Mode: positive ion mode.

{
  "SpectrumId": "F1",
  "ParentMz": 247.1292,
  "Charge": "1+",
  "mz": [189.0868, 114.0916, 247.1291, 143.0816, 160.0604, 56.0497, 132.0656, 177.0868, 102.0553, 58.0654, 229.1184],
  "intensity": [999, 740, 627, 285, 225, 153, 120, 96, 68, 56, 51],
  "assignment": ["C7H13N2O4+ (C3H6O lost)", "C6H12NO+", "C10H19N2O5+ (precursor)", "C6H11N2O2+", "C6H10NO4+ (C4H9NO lost)", "C3H6N+", "C5H10NO3+", "C6H13N2O4+ (C4H6O lost)", "C4H8NO2+", "C3H8N+", "C10H17N2O4+ (H2O lost)"]
}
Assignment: Ion C10H19N2O5+, likely [M+H]+ of C10H18N2O5; structure open. Likely class: Carboxylic acids and derivatives. Observed at 64 s.

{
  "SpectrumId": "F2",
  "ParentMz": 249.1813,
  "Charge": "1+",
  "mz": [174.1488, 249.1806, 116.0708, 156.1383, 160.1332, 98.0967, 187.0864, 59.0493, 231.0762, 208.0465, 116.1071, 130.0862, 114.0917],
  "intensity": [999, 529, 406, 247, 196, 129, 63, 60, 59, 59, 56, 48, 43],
  "assignment": ["C9H20NO2+ (C2H5NO2 lost)", "C11H25N2O4+ (precursor)", "C5H10NO2+", "C9H18NO+ (C2H7NO3 lost)", "C8H18NO2+ (C3H7NO2 lost)", "C6H12N+", "", "C3H7O+", "", "", "C6H14NO+", "C6H12NO2+", "C6H12NO+"]
}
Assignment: Ion C11H25N2O4+, likely [M+H]+ of C11H24N2O4; structure open. Observed at 71 s.

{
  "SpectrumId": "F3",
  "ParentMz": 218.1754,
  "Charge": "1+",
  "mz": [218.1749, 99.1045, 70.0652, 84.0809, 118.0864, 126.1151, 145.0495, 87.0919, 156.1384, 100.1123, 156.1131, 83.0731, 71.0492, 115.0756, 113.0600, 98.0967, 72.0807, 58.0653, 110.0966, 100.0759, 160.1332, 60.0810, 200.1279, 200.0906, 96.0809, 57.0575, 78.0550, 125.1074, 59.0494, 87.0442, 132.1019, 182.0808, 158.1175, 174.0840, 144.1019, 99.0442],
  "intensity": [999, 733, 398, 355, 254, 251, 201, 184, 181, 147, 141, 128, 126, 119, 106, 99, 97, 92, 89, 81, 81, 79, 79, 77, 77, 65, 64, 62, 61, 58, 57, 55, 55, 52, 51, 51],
  "assignment": ["C11H24NO3+ (precursor)", "", "C4H8N+", "C5H10N+", "C5H12NO2+", "", "", "", "C9H18NO+ (C2H6O2 lost)", "C6H14N+", "", "", "C4H7O+", "C6H11O2+", "C6H9O2+", "C6H12N+", "C4H10N+", "C3H8N+", "C7H12N+", "C5H10NO+", "C8H18NO2+ (C3H6O lost)", "C3H10N+", "", "", "C6H10N+", "", "C2H8NO2+", "", "C3H7O+", "C4H7O2+", "C6H14NO2+ (C5H10O lost)", "", "C8H16NO2+ (C3H8O lost)", "", "C7H14NO2+ (C4H10O lost)", "C5H7O2+"]
}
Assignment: Composition C11H24NO3+; not identified further. Observed at 71 s.

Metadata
Species named by the depositors: Cyanobacteria
MS platform: Q Exactive
Study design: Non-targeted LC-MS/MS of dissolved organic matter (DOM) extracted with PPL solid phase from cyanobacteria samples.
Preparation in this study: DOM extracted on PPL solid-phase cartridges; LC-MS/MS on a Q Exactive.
Extract: PPL solid phase extraction
Material: dissolved organic matter PPL extract
Dataset: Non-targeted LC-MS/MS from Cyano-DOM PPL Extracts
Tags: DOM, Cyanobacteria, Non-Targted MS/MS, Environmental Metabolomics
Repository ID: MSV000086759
